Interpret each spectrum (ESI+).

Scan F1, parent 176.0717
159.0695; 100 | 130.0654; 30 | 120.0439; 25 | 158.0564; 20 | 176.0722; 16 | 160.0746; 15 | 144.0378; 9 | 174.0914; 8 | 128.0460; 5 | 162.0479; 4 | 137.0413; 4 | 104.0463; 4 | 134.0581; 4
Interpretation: Ion C10H10NO2+, likely [M+H]+ of C10H9NO2; structure open. (p = 0.95). Retention time: 2.3 min.
Candidates for C10H9NO2 [M+H]+, with the chance of each: Cc1cc(O)c2ccccc2[n+]1[O-] (in silico) 18%; none of these 82%
Peak assignments: 120.0439 C7H6NO+; 130.0654 C9H8N+; 134.0581 C8H8NO+; 176.0722 C10H10NO2+ precursor

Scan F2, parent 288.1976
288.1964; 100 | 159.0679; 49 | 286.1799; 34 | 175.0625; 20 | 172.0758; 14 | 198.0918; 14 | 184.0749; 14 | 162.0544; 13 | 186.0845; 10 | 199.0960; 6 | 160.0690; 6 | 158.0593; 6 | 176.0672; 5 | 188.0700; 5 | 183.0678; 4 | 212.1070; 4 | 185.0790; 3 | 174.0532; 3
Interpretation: The ion is C18H26NO2+. Class: Quinolines and derivatives. (p = 1.00). Retention time: 4.5 min.
Peak assignments: 158.0593 C10H8NO+; 162.0544 C9H8NO2+; 172.0758 C11H10NO+; 174.0532 C10H8NO2+; 188.0700 C11H10NO2+; 288.1964 C18H26NO2+ precursor

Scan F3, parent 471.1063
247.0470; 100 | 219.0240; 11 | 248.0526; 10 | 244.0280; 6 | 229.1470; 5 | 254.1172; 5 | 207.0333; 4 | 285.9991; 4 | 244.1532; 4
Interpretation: The ion is C26H16N4NaO4+. (p = 0.98). Retention time: 3.4 min.

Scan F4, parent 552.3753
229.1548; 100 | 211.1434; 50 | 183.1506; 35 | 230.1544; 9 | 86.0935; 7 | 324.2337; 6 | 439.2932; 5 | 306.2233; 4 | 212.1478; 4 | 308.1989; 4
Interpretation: Ion C28H50N5O6+, likely [M+H]+ of C28H49N5O6; structure open. (p = 0.95). Retention time: 3.1 min.
Candidates for C28H49N5O6 [M+H]+, with the chance of each: CC(C)CC(N)C(=O)N1CCCC1C(=O)NC(CC(C)C)C(=O)N1CCCC1C(=O)NC(CC(C)C)C(=O)O 33%; CCC(C)C(N)C(=O)N1CCCC1C(=O)NC(C(=O)N1CCCC1C(=O)NC(C(=O)O)C(C)CC)C(C)CC (in silico) 10%; none of these 57%
Peak assignments: 183.1506 C10H19N2O+; 211.1434 C11H19N2O2+; 229.1548 C11H21N2O3+; 230.1544 C15H20NO+; 308.1989 C16H26N3O3+

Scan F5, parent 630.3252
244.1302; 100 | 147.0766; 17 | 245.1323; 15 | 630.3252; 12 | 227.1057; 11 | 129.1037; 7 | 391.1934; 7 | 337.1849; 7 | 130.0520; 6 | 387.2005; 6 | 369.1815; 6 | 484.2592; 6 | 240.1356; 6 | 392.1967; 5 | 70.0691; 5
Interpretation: Ion C30H44N7O8+, likely [M+H]+ of C30H43N7O8; structure open. (p = 0.95). Retention time: 2.3 min.
Candidates for C30H43N7O8 [M+H]+, with the chance of each: NCCCCC(NC(=O)C1CCC(=O)N1)C(=O)NC(Cc1ccccc1)C(=O)N1CCCC1C(=O)NC(CCC(N)=O)C(=O)O (in silico) 23%; none of these 77%
Peak assignments: 129.1037 C6H13N2O+; 147.0766 C5H11N2O3+; 369.1815 C21H25N2O4+; 484.2592 C25H34N5O5+; 630.3252 C30H44N7O8+ precursor

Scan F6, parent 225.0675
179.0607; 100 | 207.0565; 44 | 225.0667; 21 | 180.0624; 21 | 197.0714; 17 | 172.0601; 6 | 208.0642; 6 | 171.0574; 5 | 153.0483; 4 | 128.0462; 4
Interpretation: Best structure, with high confidence: phenazine-1-carboxylic acid, O=C(O)c1cccc2nc3ccccc3nc12 (C13H8N2O2, [M+H]+). Class: Diazanaphthalenes. (p = 0.94). Retention time: 2.9 min.
Candidates for C13H8N2O2 [M+H]+, with the chance of each: phenazine-1-carboxylic acid, O=C(O)c1cccc2nc3ccccc3nc12 94%; none of these 6%
Peak assignments: 179.0607 C12H7N2+; 197.0714 C12H9N2O+; 207.0565 C13H7N2O+; 225.0667 C13H9N2O2+ precursor

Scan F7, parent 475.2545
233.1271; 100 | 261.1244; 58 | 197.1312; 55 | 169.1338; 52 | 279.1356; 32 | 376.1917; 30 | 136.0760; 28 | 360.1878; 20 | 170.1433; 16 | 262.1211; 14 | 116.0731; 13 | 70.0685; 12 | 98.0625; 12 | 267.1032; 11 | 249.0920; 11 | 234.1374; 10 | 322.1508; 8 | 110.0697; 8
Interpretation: Ion C24H35N4O6+, likely [M+H]+ of C24H34N4O6; structure open. Class: Polypeptides. (p = 0.94). Retention time: 2.3 min.
Candidates for C24H34N4O6 [M+H]+, with the chance of each: CC(C)C(N)C(=O)N1CCCC1C(=O)NC(Cc1ccc(O)cc1)C(=O)N1CCCC1C(=O)O (in silico) 19%; none of these 81%
Peak assignments: 110.0697 C5H8N3+; 136.0760 C8H10NO+; 169.1338 C9H17N2O+; 197.1312 C15H17+; 249.0920 C17H13O2+; 262.1211 C13H16N3O3+; 267.1032 C17H15O3+; 360.1878 C19H26N3O4+

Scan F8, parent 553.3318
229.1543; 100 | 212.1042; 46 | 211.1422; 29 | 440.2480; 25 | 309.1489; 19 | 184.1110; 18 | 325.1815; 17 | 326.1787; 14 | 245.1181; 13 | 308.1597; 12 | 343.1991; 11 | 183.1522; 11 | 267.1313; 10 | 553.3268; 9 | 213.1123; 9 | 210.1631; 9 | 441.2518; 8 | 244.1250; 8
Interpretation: Ion C26H45N6O7+, likely [M+H]+ of C26H44N6O7; structure open. (p = 0.94). Retention time: 2.4 min.
Peak assignments: 184.1110 C13H14N+; 229.1543 C11H21N2O3+; 244.1250 C5H18N5O6+; 309.1489 C9H21N6O6+; 325.1815 C10H25N6O6+; 440.2480 C20H34N5O6+

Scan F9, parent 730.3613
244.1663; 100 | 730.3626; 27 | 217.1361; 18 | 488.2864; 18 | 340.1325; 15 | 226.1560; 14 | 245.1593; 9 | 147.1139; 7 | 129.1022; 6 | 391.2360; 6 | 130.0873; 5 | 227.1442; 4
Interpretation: Ion C35H52N7O8S+, likely [M+H]+ of C35H51N7O8S; structure open. (p = 0.93). Retention time: 2.7 min.
Candidates for C35H51N7O8S [M+H]+, with the chance of each: CSCCC(NC(=O)C1CCC(=O)N1)C(=O)N1CCCC1C(=O)NC(Cc1ccccc1)C(=O)N1CCCC1C(=O)NC(CCCCN)C(=O)O (in silico) 23%; none of these 77%
Peak assignments: 129.1022 C6H13N2O+; 130.0873 C6H12NO2+; 147.1139 C6H15N2O2+; 217.1361 C10H21N2OS+; 226.1560 C11H20N3O2+; 244.1663 C11H22N3O3+; 730.3626 C35H52N7O8S+ precursor

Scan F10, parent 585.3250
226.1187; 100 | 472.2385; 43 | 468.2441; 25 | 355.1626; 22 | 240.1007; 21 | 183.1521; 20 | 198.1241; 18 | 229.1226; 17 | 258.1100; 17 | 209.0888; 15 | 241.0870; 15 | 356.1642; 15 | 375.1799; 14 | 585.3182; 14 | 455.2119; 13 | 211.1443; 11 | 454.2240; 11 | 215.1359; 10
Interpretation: Ion C26H45N6O9+, likely [M+H]+ of C26H44N6O9; structure open. (p = 0.95). Retention time: 2.3 min.
Candidates for C26H44N6O9 [M+H]+, with the chance of each: CC(C)CC(N)C(=O)N1CCCC1C(=O)NC(CCC(N)=O)C(=O)NC(CCC(=O)O)C(=O)NC(C(=O)O)C(C)C (in silico) 11%; CCC(C)C(N)C(=O)N1CCCC1C(=O)NC(CCC(N)=O)C(=O)NC(CCC(=O)O)C(=O)NC(C(=O)O)C(C)C (in silico) 6%; none of these 83%
Peak assignments: 198.1241 C9H16N3O2+; 209.0888 C5H13N4O5+; 211.1443 C11H19N2O2+; 226.1187 C10H16N3O3+; 229.1226 C15H17O2+; 355.1626 C15H23N4O6+; 356.1642 C12H26N3O9+; 455.2119 C20H31N4O8+; 468.2441 C21H34N5O7+; 585.3182 C26H45N6O9+ precursor

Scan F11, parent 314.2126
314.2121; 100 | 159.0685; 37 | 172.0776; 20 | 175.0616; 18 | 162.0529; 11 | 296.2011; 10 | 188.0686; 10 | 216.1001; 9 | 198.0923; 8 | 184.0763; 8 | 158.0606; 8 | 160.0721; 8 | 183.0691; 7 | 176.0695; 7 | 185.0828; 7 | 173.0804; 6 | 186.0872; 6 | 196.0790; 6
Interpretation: Ion C20H28NO2+, likely [M+H]+ of C20H27NO2; structure open. (p = 0.91). Retention time: 4.7 min.
Candidates for C20H27NO2 [M+H]+, with the chance of each: 2-((Z)-undec-4'-enyl)-4-hydroxyquinoline N-oxide, CCCCCCC=CCCCc1cc(O)c2ccccc2[n+]1[O-] 30%; none of these 70%
Peak assignments: 158.0606 C10H8NO+; 172.0776 C11H10NO+; 176.0695 C10H10NO2+; 184.0763 C12H10NO+; 188.0686 C11H10NO2+; 198.0923 C13H12NO+; 216.1001 C13H14NO2+; 296.2011 C20H26NO+

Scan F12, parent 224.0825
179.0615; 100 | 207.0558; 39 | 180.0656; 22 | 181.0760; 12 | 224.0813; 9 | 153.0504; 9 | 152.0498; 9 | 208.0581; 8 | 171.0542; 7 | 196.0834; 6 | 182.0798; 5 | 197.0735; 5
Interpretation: Best structure, with high confidence: phenazine-1-carboxamide, NC(=O)c1cccc2nc3ccccc3nc12 (C13H9N3O, [M+H]+). Class: Diazanaphthalenes. (p = 0.94). Retention time: 3.1 min.
Candidates for C13H9N3O [M+H]+, with the chance of each: phenazine-1-carboxamide, NC(=O)c1cccc2nc3ccccc3nc12 94%; none of these 6%
Peak assignments: 152.0498 C11H6N+; 171.0542 C10H7N2O+; 179.0615 C12H7N2+; 181.0760 C12H9N2+; 207.0558 C13H7N2O+; 224.0813 C13H10N3O+ precursor

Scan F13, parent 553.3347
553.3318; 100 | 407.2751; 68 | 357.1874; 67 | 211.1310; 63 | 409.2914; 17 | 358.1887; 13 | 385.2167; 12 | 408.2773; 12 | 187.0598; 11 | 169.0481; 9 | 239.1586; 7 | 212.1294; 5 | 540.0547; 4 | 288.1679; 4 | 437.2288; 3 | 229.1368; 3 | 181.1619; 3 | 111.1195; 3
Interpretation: Ion C28H50NaO9+, likely [M+Na]+ of C28H50O9; structure open. Class: Fatty Acyls. (p = 0.96). Retention time: 5.6 min.
Candidates for C28H50O9 [M+Na]+, with the chance of each: CCCCCCC=CCC(CC(=O)OC(CCCCCCC)CC(=O)O)OC1OC(C)C(O)C(O)C1O 12%; CCCCCCCC=CC(CC(=O)O)OC(=O)CC(CCCCCCC)OC1OC(C)C(O)C(O)C1O (in silico) 11%; none of these 77%
Peak assignments: 385.2167 C18H34NaO7+; 407.2751 C22H40NaO5+; 553.3318 C28H50NaO9+ precursor

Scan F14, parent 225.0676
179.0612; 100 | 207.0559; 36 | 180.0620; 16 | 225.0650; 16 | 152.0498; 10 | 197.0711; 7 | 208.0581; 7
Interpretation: Best structure, with high confidence: phenazine-1-carboxylic acid, O=C(O)c1cccc2nc3ccccc3nc12 (C13H8N2O2, [M+H]+). Class: Diazanaphthalenes. (p = 1.00). Retention time: 3.4 min.
Candidates for C13H8N2O2 [M+H]+, with the chance of each: phenazine-1-carboxylic acid, O=C(O)c1cccc2nc3ccccc3nc12 100%; none of these 0%
Peak assignments: 152.0498 C11H6N+; 179.0612 C12H7N2+; 197.0711 C12H9N2O+; 207.0559 C13H7N2O+; 225.0650 C13H9N2O2+ precursor

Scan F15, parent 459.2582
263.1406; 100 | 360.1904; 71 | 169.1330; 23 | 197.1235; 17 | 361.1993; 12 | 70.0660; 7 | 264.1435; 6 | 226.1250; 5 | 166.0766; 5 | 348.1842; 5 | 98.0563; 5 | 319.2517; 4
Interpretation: Ion C24H35N4O5+, likely [M+H]+ of C24H34N4O5; structure open. Class: Polypeptides. (p = 0.95). Retention time: 2.5 min.
Candidates for C24H34N4O5 [M+H]+, with the chance of each: CC(C)C(N)C(=O)N1CCCC1C(=O)N1CCCC1C(=O)NC(Cc1ccccc1)C(=O)O (in silico) 23%; none of these 77%
Peak assignments: 70.0660 C4H8N+; 169.1330 C9H17N2O+; 197.1235 C5H17N4O4+; 226.1250 C15H16NO+; 319.2517 C18H31N4O+; 360.1904 C19H26N3O4+

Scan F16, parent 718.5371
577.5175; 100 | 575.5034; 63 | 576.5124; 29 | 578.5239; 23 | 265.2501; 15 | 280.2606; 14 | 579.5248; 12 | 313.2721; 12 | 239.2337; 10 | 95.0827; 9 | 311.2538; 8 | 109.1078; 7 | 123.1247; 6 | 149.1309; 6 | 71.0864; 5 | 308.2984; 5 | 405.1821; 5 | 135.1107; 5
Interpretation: Ion C39H77NO8P+, likely [M+H]+ of C39H76NO8P; structure open. Class: Glycerophospholipids. (p = 0.93). Retention time: 6.5 min.
Peak assignments: 71.0864 C5H11+; 149.1309 C11H17+; 265.2501 C18H33O+; 280.2606 C18H34NO+; 308.2984 C20H38NO+; 313.2721 C19H37O3+; 575.5034 C37H67O4+; 576.5124 C33H71NO4P+; 577.5175 C37H69O4+; 578.5239 C33H73NO4P+

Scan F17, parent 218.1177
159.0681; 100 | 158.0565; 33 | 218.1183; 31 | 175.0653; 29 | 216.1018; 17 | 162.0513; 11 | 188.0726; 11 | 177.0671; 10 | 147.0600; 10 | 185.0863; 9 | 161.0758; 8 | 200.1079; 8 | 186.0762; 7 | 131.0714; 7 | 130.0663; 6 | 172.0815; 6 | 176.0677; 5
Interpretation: The ion is C13H16NO2+. (p = 1.00). Retention time: 3.1 min.
Candidates for C13H15NO2 [M+H]+, with the chance of each: 2-butyl-1-hydroxyquinolin-4-one, CCCCc1cc(=O)c2ccccc2n1O 14%; CC(C)Cc1cc(=O)c2ccccc2n1O (in silico) 4%; none of these 82%
Peak assignments: 130.0663 C9H8N+; 188.0726 C11H10NO2+; 200.1079 C13H14NO+; 218.1183 C13H16NO2+ precursor

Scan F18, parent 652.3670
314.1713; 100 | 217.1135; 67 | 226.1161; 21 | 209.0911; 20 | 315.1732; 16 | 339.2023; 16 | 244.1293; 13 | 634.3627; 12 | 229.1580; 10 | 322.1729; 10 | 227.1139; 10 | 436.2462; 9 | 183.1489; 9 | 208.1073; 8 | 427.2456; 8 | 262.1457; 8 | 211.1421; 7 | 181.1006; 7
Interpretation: Ion C30H50N7O9+, likely [M+H]+ of C30H49N7O9; structure open. Class: Polypeptides. (p = 0.93). Retention time: 2.4 min.
Candidates for C30H49N7O9 [M+H]+, with the chance of each: CC(C)CC(NC(=O)C1CCCN1C(=O)C(N)CCC(N)=O)C(=O)N1CCCC1C(=O)N1CCCC1C(=O)NC(C(=O)O)C(C)O (in silico) 8%; CCC(C)C(NC(=O)C1CCCN1C(=O)C(N)CCC(N)=O)C(=O)N1CCCC1C(=O)N1CCCC1C(=O)NC(C(=O)O)C(C)O (in silico) 4%; none of these 88%
Peak assignments: 181.1006 C14H13+; 183.1489 C10H19N2O+; 208.1073 C10H14N3O2+; 209.0911 C10H13N2O3+; 229.1580 C16H21O+; 262.1457 C15H20NO3+; 634.3627 C30H48N7O8+

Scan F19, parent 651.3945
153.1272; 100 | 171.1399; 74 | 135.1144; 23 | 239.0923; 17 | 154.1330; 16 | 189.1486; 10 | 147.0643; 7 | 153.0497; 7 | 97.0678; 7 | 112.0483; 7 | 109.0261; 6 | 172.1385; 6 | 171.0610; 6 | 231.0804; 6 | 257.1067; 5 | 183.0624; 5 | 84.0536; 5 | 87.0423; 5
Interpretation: Ion C32H59O13+, likely [M+H]+ of C32H58O13; structure open. (p = 0.95). Retention time: 4.7 min.
Candidates for C32H58O13 [M+H]+, with the chance of each: Rha-Rha-C10-C10, CCCCCCCC(CC(=O)O)OC(=O)CC(CCCCCCC)OC1OC(C)C(O)C(O)C1OC1OC(C)C(O)C(O)C1O 49%; CCCCCCCC(CC(=O)O)OC(=O)CC(CCCCCCC)OC1OC(C)C(O)C(OC2OC(C)C(O)C(O)C2O)C1O 10%; none of these 41%
Peak assignments: 87.0423 C4H7O2+; 147.0643 C6H11O4+; 153.1272 C10H17O+; 171.1399 C10H19O2+; 189.1486 C10H21O3+; 231.0804 C17H11O+; 239.0923 C12H15O5+

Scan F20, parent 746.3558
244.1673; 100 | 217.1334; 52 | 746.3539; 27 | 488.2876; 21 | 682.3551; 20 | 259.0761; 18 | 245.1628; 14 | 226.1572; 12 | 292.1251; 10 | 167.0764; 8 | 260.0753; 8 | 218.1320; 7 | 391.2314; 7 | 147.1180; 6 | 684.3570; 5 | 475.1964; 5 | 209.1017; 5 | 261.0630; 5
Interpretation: Ion C35H52N7O9S+, likely [M+H]+ of C35H51N7O9S; structure open. Class: Polypeptides. (p = 0.91). Retention time: 2.3 min.
Candidates for C35H51N7O9S [M+H]+, with the chance of each: CS(=O)CCC(NC(=O)C1CCC(=O)N1)C(=O)N1CCCC1C(=O)NC(Cc1ccccc1)C(=O)N1CCCC1C(=O)NC(CCCCN)C(=O)O (in silico) 20%; none of these 80%
Peak assignments: 147.1180 C11H15+; 217.1334 C13H17N2O+; 218.1320 C9H20N3OS+; 746.3539 C35H52N7O9S+ precursor

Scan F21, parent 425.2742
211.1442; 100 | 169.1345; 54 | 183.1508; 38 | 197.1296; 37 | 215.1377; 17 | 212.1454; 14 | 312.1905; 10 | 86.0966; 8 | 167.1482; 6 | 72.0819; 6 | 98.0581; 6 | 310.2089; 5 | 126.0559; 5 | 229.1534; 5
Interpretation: Ion C21H37N4O5+, likely [M+H]+ of C21H36N4O5; structure open. (p = 0.96). Retention time: 2.5 min.
Candidates for C21H36N4O5 [M+H]+, with the chance of each: CC(C)CC(N)C(=O)N1CCCC1C(=O)NC(C(=O)N1CCCC1C(=O)O)C(C)C (in silico) 14%; CCC(C)C(N)C(=O)N1CCCC1C(=O)NC(C(=O)N1CCCC1C(=O)O)C(C)C (in silico) 4%; none of these 82%
Peak assignments: 72.0819 C4H10N+; 86.0966 C5H12N+; 126.0559 C6H8NO2+; 169.1345 C9H17N2O+; 183.1508 C10H19N2O+; 197.1296 C10H17N2O2+; 211.1442 C11H19N2O2+; 215.1377 C10H19N2O3+; 229.1534 C11H21N2O3+; 310.2089 C16H28N3O3+; 312.1905 C15H26N3O4+

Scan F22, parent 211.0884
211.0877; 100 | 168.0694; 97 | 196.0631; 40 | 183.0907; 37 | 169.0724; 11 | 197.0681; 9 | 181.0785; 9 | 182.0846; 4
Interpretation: Best structure, with high confidence: Pyocyanin, C[n+]1c2ccccc2nc2c([O-])cccc21 (C13H10N2O, [M+H]+). Class: Diazanaphthalenes. (p = 0.90). Retention time: 1.8 min.
Candidates for C13H10N2O [M+H]+, with the chance of each: Pyocyanin, C[n+]1c2ccccc2nc2c([O-])cccc21 90%; none of these 10%
Peak assignments: 183.0907 C12H11N2+; 211.0877 C13H11N2O+ precursor

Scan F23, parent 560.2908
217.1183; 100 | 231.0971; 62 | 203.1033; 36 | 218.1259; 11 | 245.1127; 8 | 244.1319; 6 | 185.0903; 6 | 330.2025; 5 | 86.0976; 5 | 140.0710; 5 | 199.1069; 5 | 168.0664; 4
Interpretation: Ion C24H42N5O10+, likely [M+H]+ of C24H41N5O10; structure open. (p = 0.97). Retention time: 2.2 min.
Candidates for C24H41N5O10 [M+H]+, with the chance of each: CCC(C)C(NC(=O)C(CCC(=O)O)NC(=O)C(N)C(C)O)C(=O)N1CCCC1C(=O)NC(C(=O)O)C(C)O (in silico) 12%; CC(C)CC(NC(=O)C(CCC(=O)O)NC(=O)C(N)C(C)O)C(=O)N1CCCC1C(=O)NC(C(=O)O)C(C)O (in silico) 7%; none of these 81%
Peak assignments: 86.0976 C5H12N+; 140.0710 C7H10NO2+; 168.0664 C8H10NO3+; 199.1069 C9H15N2O3+; 203.1033 C8H15N2O4+; 217.1183 C9H17N2O4+; 218.1259 C7H16N5O3+; 231.0971 C9H15N2O5+; 245.1127 C10H17N2O5+

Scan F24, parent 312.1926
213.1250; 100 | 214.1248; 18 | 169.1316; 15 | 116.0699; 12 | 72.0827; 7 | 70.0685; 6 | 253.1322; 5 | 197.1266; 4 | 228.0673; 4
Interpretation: [M+H]+ of C15H25N3O4: Val-pro-pro, CC(C)C(N)C(=O)N1CCCC1C(=O)N1CCCC1C(=O)O, or an isomer much like it. Class: Polypeptides. (p = 0.94). Retention time: 1.8 min.
Candidates for C15H25N3O4 [M+H]+, with the chance of each: Val-pro-pro, CC(C)C(N)C(=O)N1CCCC1C(=O)N1CCCC1C(=O)O 94%; none of these 6%
Peak assignments: 116.0699 C5H10NO2+; 169.1316 C9H17N2O+; 197.1266 C10H17N2O2+; 213.1250 C10H17N2O3+; 214.1248 C14H16NO+

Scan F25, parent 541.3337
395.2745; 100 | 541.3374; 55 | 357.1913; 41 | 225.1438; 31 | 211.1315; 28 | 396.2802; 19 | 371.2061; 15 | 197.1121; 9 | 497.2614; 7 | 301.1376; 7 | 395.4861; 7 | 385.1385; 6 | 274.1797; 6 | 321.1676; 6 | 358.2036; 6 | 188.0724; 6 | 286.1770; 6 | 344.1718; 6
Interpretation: Ion C27H50NaO9+, likely [M+Na]+ of C27H50O9; structure open. Class: Fatty Acyls. (p = 0.95). Retention time: 5.5 min.
Candidates for C27H50O9 [M+Na]+, with the chance of each: CCCCCCCCC(CC(=O)OC(CCCCCCC)CC(=O)O)OC1OC(C)C(O)C(O)C1O 7%; CCCCCCCCC(CC(=O)O)OC(=O)CC(CCCCCCC)OC1OC(C)C(O)C(O)C1O (in silico) 6%; none of these 87%
Peak assignments: 225.1438 C11H22NaO3+; 321.1676 C16H26NaO5+; 395.2745 C21H40NaO5+; 541.3374 C27H50NaO9+ precursor

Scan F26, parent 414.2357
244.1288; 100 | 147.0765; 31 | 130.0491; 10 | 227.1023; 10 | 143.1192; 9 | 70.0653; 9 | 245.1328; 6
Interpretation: Ion C18H32N5O6+, likely [M+H]+ of C18H31N5O6; structure open. Class: Polypeptides. (p = 0.97). Retention time: 1.9 min.
Candidates for C18H31N5O6 [M+H]+, with the chance of each: CCC(C)C(NC(=O)CN)C(=O)N1CCCC1C(=O)NC(CCC(N)=O)C(=O)O (in silico) 11%; CC(C)CC(NC(=O)CN)C(=O)N1CCCC1C(=O)NC(CCC(N)=O)C(=O)O (in silico) 5%; none of these 84%
Peak assignments: 70.0653 C4H8N+; 130.0491 C5H8NO3+; 143.1192 C7H15N2O+; 147.0765 C5H11N2O3+; 227.1023 C10H15N2O4+; 244.1288 C10H18N3O4+

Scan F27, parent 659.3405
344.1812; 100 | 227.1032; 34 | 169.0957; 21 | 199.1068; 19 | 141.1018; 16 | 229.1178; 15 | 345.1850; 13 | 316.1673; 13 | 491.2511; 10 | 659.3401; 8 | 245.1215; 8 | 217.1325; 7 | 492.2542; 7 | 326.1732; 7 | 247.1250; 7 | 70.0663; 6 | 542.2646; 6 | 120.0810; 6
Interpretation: Ion C32H47N6O9+, likely [M+H]+ of C32H46N6O9; structure open. Class: Carboxylic acids and derivatives. (p = 0.97). Retention time: 2.7 min.
Candidates for C32H46N6O9 [M+H]+, with the chance of each: CC(N)C(=O)N1CCCC1C(=O)NC(Cc1ccccc1)C(=O)N1CCCC1C(=O)NC(CCC(=O)O)C(=O)NC(C(=O)O)C(C)C (in silico) 22%; none of these 78%
Peak assignments: 70.0663 C4H8N+; 120.0810 C8H10N+; 141.1018 C7H13N2O+; 199.1068 C9H15N2O3+; 217.1325 C13H17N2O+; 247.1250 C17H15N2+; 542.2646 C27H36N5O7+; 659.3401 C32H47N6O9+ precursor

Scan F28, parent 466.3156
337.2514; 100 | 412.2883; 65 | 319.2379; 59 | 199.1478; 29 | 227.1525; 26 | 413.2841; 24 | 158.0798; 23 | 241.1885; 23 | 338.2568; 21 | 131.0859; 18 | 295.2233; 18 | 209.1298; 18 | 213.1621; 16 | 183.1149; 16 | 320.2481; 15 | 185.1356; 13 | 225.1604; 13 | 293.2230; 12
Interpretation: The ion is C26H44NO6+. Class: Steroids and steroid derivatives. (p = 0.99). Retention time: 3.6 min.
Peak assignments: 131.0859 C10H11+; 158.0798 C7H12NO3+; 183.1149 C14H15+; 199.1478 C15H19+; 213.1621 C16H21+; 295.2233 C18H31O3+; 337.2514 C24H33O+; 412.2883 C26H38NO3+

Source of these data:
Organism: Pseudomonas aeruginosa
MS platform: microTOF LC
Study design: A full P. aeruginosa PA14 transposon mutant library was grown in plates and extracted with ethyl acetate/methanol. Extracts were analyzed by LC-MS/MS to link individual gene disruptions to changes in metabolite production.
Strain: PA14
Extract: ethyl acetate/methanol
Genotype: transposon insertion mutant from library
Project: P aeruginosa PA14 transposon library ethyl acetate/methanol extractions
Tags: proteomics
